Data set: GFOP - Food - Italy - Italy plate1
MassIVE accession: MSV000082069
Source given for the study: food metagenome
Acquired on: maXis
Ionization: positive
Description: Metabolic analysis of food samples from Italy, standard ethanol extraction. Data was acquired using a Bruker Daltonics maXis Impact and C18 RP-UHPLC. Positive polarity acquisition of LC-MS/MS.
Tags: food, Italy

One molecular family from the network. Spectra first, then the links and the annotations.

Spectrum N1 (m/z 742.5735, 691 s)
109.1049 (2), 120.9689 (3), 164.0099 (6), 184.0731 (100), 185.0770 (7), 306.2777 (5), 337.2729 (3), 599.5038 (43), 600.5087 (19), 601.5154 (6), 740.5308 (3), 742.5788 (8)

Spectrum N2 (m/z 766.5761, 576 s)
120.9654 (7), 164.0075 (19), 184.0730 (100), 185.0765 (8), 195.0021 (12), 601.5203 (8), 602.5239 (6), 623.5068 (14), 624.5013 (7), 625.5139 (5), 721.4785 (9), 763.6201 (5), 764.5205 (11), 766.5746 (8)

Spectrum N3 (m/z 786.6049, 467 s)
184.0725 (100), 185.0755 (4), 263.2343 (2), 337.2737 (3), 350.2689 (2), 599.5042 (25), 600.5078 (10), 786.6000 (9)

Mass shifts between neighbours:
N1 to N3: +44.0314, +C2H4O
N1 to N2: +24.0026, +C2

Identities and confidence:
N1: ether phosphatidylcholine; PC O-34:3; C42H80NO7P; [M+H]+.
N3: Ion formula C44H85NO8P+; adduct and structure open. Class: Glycerophospholipids.
N2: Level 3: PC O-36:5 | C44H80NO7P | [M+H]+.
